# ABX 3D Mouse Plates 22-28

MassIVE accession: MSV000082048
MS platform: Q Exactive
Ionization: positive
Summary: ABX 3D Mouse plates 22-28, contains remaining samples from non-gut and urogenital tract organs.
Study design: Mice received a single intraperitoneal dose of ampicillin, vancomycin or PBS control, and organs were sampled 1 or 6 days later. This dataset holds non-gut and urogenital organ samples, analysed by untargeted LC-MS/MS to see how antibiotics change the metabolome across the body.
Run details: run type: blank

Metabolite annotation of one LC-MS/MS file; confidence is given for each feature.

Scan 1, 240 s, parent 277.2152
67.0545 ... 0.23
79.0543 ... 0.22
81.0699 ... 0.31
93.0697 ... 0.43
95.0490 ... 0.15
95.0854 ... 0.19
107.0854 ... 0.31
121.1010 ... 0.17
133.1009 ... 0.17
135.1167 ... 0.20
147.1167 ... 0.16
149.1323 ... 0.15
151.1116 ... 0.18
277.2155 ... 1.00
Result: Composition C18H29O2+; not identified further.
Assigned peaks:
- 277.2155 = C18H29O2+ precursor
- 151.1116 = C10H15O+
- 149.1323 = C11H17+
- 147.1167 = C11H15+
- 135.1167 = C10H15+
- 133.1009 = C10H13+
- 121.1010 = C9H13+
- 107.0854 = C8H11+
- 95.0854 = C7H11+
- 95.0490 = C6H7O+
- 93.0697 = C7H9+
- 81.0699 = C6H9+
- 79.0543 = C6H7+
- 67.0545 = C5H7+

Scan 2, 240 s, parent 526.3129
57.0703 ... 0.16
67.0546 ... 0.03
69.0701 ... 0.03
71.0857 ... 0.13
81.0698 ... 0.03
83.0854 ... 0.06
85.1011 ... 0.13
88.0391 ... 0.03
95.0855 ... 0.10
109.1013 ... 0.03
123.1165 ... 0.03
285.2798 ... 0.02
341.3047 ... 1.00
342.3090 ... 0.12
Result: Composition C24H49NO9P+; not identified further.
Assigned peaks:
- 341.3047 = C21H41O3+
- 95.0855 = C7H11+
- 85.1011 = C6H13+
- 83.0854 = C6H11+
- 71.0857 = C5H11+
- 57.0703 = C4H9+

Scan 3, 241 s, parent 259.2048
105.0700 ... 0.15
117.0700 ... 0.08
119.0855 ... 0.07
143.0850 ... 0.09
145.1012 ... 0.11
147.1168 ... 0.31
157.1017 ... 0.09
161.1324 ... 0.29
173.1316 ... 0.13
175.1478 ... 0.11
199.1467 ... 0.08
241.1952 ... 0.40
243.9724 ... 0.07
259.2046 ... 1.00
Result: Composition C18H27O+; not identified further.
Assigned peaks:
- 259.2046 = C18H27O+ precursor
- 241.1952 = C18H25+ (H2O lost)
- 175.1478 = C13H19+ (C5H8O lost)
- 173.1316 = C13H17+ (C5H10O lost)
- 161.1324 = C12H17+ (C6H10O lost)
- 157.1017 = C12H13+
- 147.1168 = C11H15+
- 145.1012 = C11H13+
- 143.0850 = C11H11+
- 119.0855 = C9H11+
- 117.0700 = C9H9+
- 105.0700 = C8H9+

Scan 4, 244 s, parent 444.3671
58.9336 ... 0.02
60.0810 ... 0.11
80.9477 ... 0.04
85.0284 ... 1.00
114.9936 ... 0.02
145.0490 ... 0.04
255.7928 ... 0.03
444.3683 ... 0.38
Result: Fragments are those of a acylcarnitine. Mass fits CAR 18:0;O, C25H49NO5, as [M+H]+.
Assigned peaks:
- 444.3683 = C25H50NO5+ precursor
- 85.0284 = C4H5O2+
- 60.0810 = C3H10N+

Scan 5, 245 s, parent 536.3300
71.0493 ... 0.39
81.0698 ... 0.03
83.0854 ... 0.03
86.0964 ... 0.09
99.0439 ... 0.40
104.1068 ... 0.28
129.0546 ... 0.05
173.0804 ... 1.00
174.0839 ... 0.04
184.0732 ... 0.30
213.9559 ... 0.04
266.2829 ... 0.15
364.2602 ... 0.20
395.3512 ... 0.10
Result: Composition C26H51NO8P+; not identified further.
Assigned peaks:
- 395.3512 = C25H47O3+
- 364.2602 = C18H39NO4P+
- 266.2829 = C18H36N+
- 184.0732 = C5H15NO4P+
- 173.0804 = C8H13O4+
- 129.0546 = C6H9O3+
- 104.1068 = C5H14NO+
- 99.0439 = C5H7O2+
- 86.0964 = C5H12N+
- 71.0493 = C4H7O+

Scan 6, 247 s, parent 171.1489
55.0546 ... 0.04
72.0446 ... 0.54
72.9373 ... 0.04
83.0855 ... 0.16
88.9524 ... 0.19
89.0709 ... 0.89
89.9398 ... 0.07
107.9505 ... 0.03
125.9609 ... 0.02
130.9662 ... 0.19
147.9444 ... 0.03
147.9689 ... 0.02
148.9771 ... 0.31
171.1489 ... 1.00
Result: Composition C9H19N2O+; not identified further.
Ranked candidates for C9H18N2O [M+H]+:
- 3-Cyclohexyl-1,1-dimethylurea, CN(C)C(=O)NC1CCCCC1, p=0.19
- not listed, p=0.81
Assigned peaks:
- 171.1489 = C9H19N2O+ precursor
- 89.0709 = C3H9N2O+ (C6H10 lost)
- 83.0855 = C6H11+ (C3H8N2O lost)
- 72.0446 = C3H6NO+ (C6H13N lost)

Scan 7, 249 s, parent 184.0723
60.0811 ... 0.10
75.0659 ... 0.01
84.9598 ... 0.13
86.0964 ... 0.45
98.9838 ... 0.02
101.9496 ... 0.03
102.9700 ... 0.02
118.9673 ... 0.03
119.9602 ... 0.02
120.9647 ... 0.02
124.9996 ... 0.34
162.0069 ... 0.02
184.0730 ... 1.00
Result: Composition C5H15NO4P+; not identified further. Possibly an in-source product of 5.
Assigned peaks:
- 184.0730 = C5H15NO4P+ precursor
- 124.9996 = C2H6O4P+ (C3H9N lost)
- 86.0964 = C5H12N+ (H3PO4 lost)
- 60.0811 = C3H10N+

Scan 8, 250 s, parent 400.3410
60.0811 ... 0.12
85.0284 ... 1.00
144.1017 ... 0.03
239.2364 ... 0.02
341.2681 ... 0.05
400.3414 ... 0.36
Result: Composition C23H46NO4+; not identified further.
Assigned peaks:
- 400.3414 = C23H46NO4+ precursor
- 341.2681 = C20H37O4+ (C3H9N lost)
- 85.0284 = C4H5O2+
- 60.0811 = C3H10N+

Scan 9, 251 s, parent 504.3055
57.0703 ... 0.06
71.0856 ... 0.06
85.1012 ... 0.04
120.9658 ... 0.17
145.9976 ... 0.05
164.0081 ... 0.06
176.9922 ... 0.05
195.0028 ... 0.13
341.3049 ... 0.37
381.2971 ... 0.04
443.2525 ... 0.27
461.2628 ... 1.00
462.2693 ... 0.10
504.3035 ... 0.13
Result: [M+Na]+ of LPE 18:0, C23H48NO7P; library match, given at the level the spectrum supports. Branching and the place of the chain on the backbone are not determined.
Assigned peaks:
- 504.3035 = C23H48NNaO7P+ precursor
- 461.2628 = C21H43NaO7P+ (C2H5N lost)
- 443.2525 = C21H41NaO6P+ (C2H7NO lost)
- 381.2971 = C21H42NaO4+
- 341.3049 = C21H41O3+
- 195.0028 = C3H9NaO6P+
- 176.9922 = C3H7NaO5P+
- 164.0081 = C2H8NNaO4P+
- 145.9976 = C2H6NNaO3P+

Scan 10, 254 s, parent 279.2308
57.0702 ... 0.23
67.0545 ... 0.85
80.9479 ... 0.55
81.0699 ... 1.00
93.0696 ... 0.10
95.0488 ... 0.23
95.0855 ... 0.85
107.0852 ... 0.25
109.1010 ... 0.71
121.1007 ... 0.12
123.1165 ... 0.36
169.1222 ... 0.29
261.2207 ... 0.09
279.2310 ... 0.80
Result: Composition C18H31O2+; not identified further.
Assigned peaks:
- 279.2310 = C18H31O2+ precursor
- 261.2207 = C18H29O+ (H2O lost)
- 169.1222 = C10H17O2+
- 123.1165 = C9H15+
- 121.1007 = C9H13+
- 109.1010 = C8H13+
- 107.0852 = C8H11+
- 95.0855 = C7H11+
- 95.0488 = C6H7O+
- 93.0696 = C7H9+
- 81.0699 = C6H9+
- 67.0545 = C5H7+
- 57.0702 = C4H9+

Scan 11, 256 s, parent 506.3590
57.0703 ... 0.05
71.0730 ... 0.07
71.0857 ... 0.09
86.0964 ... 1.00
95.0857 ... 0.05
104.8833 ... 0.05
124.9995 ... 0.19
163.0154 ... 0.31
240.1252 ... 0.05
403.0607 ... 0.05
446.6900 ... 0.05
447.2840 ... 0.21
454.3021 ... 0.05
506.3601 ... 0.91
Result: Composition C26H53NO6P+; not identified further.
Assigned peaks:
- 506.3601 = C26H53NO6P+ precursor
- 163.0154 = C5H8O4P+
- 124.9995 = C2H6O4P+
- 95.0857 = C7H11+
- 86.0964 = C5H12N+
- 71.0857 = C5H11+
- 57.0703 = C4H9+

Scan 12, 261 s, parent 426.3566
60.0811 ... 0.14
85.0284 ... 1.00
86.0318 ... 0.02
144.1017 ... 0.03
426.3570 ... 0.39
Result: Composition C25H48NO4+; not identified further.
Assigned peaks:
- 426.3570 = C25H48NO4+ precursor
- 85.0284 = C4H5O2+
- 60.0811 = C3H10N+

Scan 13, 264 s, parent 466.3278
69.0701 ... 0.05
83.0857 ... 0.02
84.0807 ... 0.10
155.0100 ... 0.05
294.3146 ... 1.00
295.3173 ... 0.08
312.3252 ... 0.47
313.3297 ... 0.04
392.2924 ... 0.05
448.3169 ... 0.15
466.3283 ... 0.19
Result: Ion C23H49NO6P+, likely [M+H]+ of C23H48NO6P; structure open.
Assigned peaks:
- 466.3283 = C23H49NO6P+ precursor
- 448.3169 = C23H47NO5P+ (H2O lost)
- 392.2924 = C20H43NO4P+ (C3H6O2 lost)
- 312.3252 = C20H42NO+
- 294.3146 = C20H40N+
- 155.0100 = C3H8O5P+
- 84.0807 = C5H10N+
- 69.0701 = C5H9+

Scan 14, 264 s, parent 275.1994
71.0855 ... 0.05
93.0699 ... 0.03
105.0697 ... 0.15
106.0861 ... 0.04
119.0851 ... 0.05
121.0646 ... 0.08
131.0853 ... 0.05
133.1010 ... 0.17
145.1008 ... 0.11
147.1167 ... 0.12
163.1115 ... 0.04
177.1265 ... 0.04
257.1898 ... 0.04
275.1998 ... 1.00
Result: Composition C18H27O2+; not identified further.
Assigned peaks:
- 275.1998 = C18H27O2+ precursor
- 257.1898 = C18H25O+ (H2O lost)
- 177.1265 = C12H17O+ (C6H10O lost)
- 163.1115 = C11H15O+
- 147.1167 = C11H15+
- 145.1008 = C11H13+
- 133.1010 = C10H13+
- 131.0853 = C10H11+
- 121.0646 = C8H9O+
- 119.0851 = C9H11+
- 105.0697 = C8H9+
- 93.0699 = C7H9+
- 71.0855 = C5H11+

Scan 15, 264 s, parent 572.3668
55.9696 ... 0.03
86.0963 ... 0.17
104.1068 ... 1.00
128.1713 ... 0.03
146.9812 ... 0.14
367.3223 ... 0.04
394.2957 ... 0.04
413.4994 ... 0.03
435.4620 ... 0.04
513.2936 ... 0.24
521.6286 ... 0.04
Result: Ion C28H56NNaO7P+, likely [M+Na]+ of C28H56NO7P; structure open.
Assigned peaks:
- 513.2936 = C25H47NaO7P+ (C3H9N lost)
- 146.9812 = C2H5NaO4P+
- 104.1068 = C5H14NO+
- 86.0963 = C5H12N+

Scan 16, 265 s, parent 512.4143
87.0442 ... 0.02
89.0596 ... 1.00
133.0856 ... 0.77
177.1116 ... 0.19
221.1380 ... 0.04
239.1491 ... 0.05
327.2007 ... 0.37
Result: Ion C26H58NO8+, likely [M+NH4]+ of C26H54O8; structure open. Class: Organooxygen compounds.
Ranked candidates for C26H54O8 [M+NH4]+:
- Dodecylheptaglycol, CCCCCCCCCCCCOCCOCCOCCOCCOCCOCCOCCO, p=0.30
- CCCCCCCCCCC(C)OCCOCCOCCOCCOCCOCCOCCO (in silico), p=0.05
- not listed, p=0.65
Assigned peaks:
- 327.2007 = C14H31O8+
- 239.1491 = C10H23O6+
- 177.1116 = C8H17O4+
- 133.0856 = C6H13O3+
- 89.0596 = C4H9O2+

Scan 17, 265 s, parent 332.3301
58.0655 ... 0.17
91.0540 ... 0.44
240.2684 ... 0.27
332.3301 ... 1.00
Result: [M]+ of C23H42N: Benzyl-dimethyl-tetradecylammonium, CCCCCCCCCCCCCC[N+](C)(C)Cc1ccccc1, or an isomer much like it.
Ranked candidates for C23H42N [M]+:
- Benzyl-dimethyl-tetradecylammonium, CCCCCCCCCCCCCC[N+](C)(C)Cc1ccccc1, p=0.48
- not listed, p=0.52
Assigned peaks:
- 332.3301 = C23H42N+ precursor
- 240.2684 = C16H34N+ (C7H8 lost)
- 91.0540 = C7H7+
- 58.0655 = C3H8N+

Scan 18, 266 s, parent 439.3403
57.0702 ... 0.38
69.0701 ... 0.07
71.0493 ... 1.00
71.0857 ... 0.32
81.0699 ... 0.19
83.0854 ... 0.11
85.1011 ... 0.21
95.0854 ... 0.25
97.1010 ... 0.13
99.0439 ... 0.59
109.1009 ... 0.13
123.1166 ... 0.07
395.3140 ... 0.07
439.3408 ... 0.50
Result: Composition C26H47O5+; not identified further.
Assigned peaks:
- 439.3408 = C26H47O5+ precursor
- 395.3140 = C24H43O4+ (C2H4O lost)
- 123.1166 = C9H15+
- 109.1009 = C8H13+
- 99.0439 = C5H7O2+
- 97.1010 = C7H13+
- 95.0854 = C7H11+
- 85.1011 = C6H13+
- 83.0854 = C6H11+
- 81.0699 = C6H9+
- 71.0857 = C5H11+
- 71.0493 = C4H7O+
- 69.0701 = C5H9+
- 57.0702 = C4H9+

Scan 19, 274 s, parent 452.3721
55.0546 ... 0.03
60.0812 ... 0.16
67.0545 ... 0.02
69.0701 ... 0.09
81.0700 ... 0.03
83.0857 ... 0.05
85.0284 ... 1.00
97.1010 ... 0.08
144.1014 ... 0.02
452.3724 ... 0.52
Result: Composition C27H50NO4+; not identified further.
Assigned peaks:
- 452.3724 = C27H50NO4+ precursor
- 97.1010 = C7H13+
- 85.0284 = C4H5O2+
- 83.0857 = C6H11+
- 69.0701 = C5H9+
- 60.0812 = C3H10N+

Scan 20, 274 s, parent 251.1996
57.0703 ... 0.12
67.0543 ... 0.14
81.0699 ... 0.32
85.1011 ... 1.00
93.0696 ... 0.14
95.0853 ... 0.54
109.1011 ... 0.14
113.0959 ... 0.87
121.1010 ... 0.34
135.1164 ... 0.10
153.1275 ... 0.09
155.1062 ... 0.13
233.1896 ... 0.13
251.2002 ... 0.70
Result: Composition C16H27O2+; not identified further.
Assigned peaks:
- 251.2002 = C16H27O2+ precursor
- 233.1896 = C16H25O+ (H2O lost)
- 155.1062 = C9H15O2+ (C7H12 lost)
- 153.1275 = C10H17O+ (C6H10O lost)
- 135.1164 = C10H15+
- 121.1010 = C9H13+
- 113.0959 = C7H13O+
- 109.1011 = C8H13+
- 95.0853 = C7H11+
- 93.0696 = C7H9+
- 85.1011 = C6H13+
- 81.0699 = C6H9+
- 67.0543 = C5H7+
- 57.0703 = C4H9+

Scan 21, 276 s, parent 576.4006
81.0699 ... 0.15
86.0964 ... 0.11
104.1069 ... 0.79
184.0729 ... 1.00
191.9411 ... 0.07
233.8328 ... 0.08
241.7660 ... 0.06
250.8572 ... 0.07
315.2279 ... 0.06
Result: Lipid: LPC 22:2 (C30H58NO7P, [M+H]+).
Assigned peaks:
- 184.0729 = C5H15NO4P+
- 104.1069 = C5H14NO+
- 86.0964 = C5H12N+
- 81.0699 = C6H9+

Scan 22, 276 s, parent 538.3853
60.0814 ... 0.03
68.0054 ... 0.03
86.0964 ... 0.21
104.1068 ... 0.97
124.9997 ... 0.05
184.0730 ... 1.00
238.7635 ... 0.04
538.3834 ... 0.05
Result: Level 3: LPC 19:0 | C27H56NO7P | [M+H]+. The spectrum gives chain length, not branching or attachment site.
Assigned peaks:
- 538.3834 = C27H57NO7P+ precursor
- 184.0730 = C5H15NO4P+
- 124.9997 = C2H6O4P+
- 104.1068 = C5H14NO+
- 86.0964 = C5H12N+

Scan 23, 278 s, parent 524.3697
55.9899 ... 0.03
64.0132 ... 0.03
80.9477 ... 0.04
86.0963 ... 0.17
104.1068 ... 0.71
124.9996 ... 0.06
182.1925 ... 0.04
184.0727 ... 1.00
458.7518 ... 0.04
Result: lysophosphatidylcholine; LPC 18:0; C26H54NO7P; [M+H]+.
Assigned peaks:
- 184.0727 = C5H15NO4P+
- 124.9996 = C2H6O4P+
- 104.1068 = C5H14NO+
- 86.0963 = C5H12N+

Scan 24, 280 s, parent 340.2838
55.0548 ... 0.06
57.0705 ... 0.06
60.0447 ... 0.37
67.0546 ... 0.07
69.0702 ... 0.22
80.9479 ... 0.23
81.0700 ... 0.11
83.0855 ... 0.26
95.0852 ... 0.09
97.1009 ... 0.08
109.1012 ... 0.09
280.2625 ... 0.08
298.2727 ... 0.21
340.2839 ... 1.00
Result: Composition C20H38NO3+; not identified further.
Assigned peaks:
- 340.2839 = C20H38NO3+ precursor
- 298.2727 = C18H36NO2+ (C2H2O lost)
- 280.2625 = C18H34NO+ (C2H4O2 lost)
- 109.1012 = C8H13+
- 97.1009 = C7H13+
- 95.0852 = C7H11+
- 83.0855 = C6H11+
- 81.0700 = C6H9+
- 69.0702 = C5H9+
- 67.0546 = C5H7+
- 60.0447 = C2H6NO+
- 57.0705 = C4H9+
- 55.0548 = C4H7+

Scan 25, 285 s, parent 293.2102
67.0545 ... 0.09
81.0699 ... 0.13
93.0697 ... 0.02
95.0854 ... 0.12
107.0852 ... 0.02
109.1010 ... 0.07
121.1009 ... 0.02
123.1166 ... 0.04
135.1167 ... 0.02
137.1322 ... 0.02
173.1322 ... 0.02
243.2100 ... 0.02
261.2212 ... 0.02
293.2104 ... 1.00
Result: Composition C18H29O3+; not identified further.
Assigned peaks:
- 293.2104 = C18H29O3+ precursor
- 173.1322 = C13H17+
- 137.1322 = C10H17+
- 135.1167 = C10H15+
- 123.1166 = C9H15+
- 121.1009 = C9H13+
- 109.1010 = C8H13+
- 107.0852 = C8H11+
- 95.0854 = C7H11+
- 93.0697 = C7H9+
- 81.0699 = C6H9+
- 67.0545 = C5H7+

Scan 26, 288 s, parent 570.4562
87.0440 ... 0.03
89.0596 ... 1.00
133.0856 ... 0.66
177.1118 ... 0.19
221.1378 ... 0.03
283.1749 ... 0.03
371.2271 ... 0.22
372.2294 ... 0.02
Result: Ion C29H64NO9+, likely [M+NH4]+ of C29H60O9; structure open.
Ranked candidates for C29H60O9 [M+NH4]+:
- CCCCCCCCCCCC(C)OCCOCCOCCOCCOCCOCCOCCOCCO, p=0.26
- CCCCCCCCCCCCCOCCOCCOCCOCCOCCOCCOCCOCCO, p=0.14
- CCCCCCCCCCC(CC)OCCOCCOCCOCCOCCOCCOCCOCCO (in silico), p=0.04
- CCCCCCC(CCCCCC)OCCOCCOCCOCCOCCOCCOCCOCCO (in silico), p=0.03
- not listed, p=0.53
Assigned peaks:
- 371.2271 = C16H35O9+
- 177.1118 = C8H17O4+
- 133.0856 = C6H13O3+
- 89.0596 = C4H9O2+

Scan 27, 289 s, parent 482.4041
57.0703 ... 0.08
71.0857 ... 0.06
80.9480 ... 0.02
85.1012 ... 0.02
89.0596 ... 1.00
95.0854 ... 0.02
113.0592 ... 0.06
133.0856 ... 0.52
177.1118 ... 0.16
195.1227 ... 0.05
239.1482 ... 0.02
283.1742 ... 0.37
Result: Ion C25H56NO7+, likely [M+NH4]+ of C25H52O7; structure open.
Ranked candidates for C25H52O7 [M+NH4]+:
- CCCCCCCCCCCCCOCCOCCOCCOCCOCCOCCO, p=0.28
- CCCCCCCCCCCC(C)OCCOCCOCCOCCOCCOCCO (in silico), p=0.06
- not listed, p=0.66
Assigned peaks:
- 283.1742 = C12H27O7+
- 195.1227 = C8H19O5+
- 113.0592 = C6H9O2+
- 71.0857 = C5H11+
- 57.0703 = C4H9+

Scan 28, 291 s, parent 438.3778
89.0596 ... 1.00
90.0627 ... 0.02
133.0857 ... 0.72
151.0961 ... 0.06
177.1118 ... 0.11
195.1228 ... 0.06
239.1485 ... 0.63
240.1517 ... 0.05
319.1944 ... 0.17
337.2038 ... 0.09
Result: Ion C23H52NO6+, likely [M+NH4]+ of C23H48O6; structure open.
Ranked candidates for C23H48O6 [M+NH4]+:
- 2-[2-[2-[2-(2-tridecoxyethoxy)ethoxy]ethoxy]ethoxy]ethanol, CCCCCCCCCCCCCOCCOCCOCCOCCOCCO, p=0.14
- CCCCCCCCCCCC(C)OCCOCCOCCOCCOCCO (in silico), p=0.09
- CCCCCCCC(CCCCC)OCCOCCOCCOCCOCCO, p=0.03
- not listed, p=0.74
Assigned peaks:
- 239.1485 = C10H23O6+
- 195.1228 = C8H19O5+
- 151.0961 = C6H15O4+

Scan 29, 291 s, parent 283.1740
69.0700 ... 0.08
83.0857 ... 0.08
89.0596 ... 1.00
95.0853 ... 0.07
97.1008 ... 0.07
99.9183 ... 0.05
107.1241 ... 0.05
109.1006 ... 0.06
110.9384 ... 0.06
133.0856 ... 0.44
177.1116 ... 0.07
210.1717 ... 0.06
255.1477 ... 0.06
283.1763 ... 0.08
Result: Composition C12H27O7+; not identified further. Possibly formed in the source.
Assigned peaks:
- 283.1763 = C12H27O7+ precursor
- 177.1116 = C8H17O4+
- 133.0856 = C6H13O3+
- 109.1006 = C8H13+
- 97.1008 = C7H13+
- 95.0853 = C7H11+
- 89.0596 = C4H9O2+
- 83.0857 = C6H11+
- 69.0700 = C5H9+

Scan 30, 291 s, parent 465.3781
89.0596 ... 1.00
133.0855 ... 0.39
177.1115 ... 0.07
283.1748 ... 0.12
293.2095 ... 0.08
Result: Ion C25H53O7+, likely [M+H]+ of C25H52O7; structure open.
Ranked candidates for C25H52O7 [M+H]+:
- CCCCCCCCCCCCCOCCOCCOCCOCCOCCOCCO, p=0.18
- CCCCCCCCCCCC(C)OCCOCCOCCOCCOCCOCCO (in silico), p=0.09
- not listed, p=0.73
Assigned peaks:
- 283.1748 = C12H27O7+
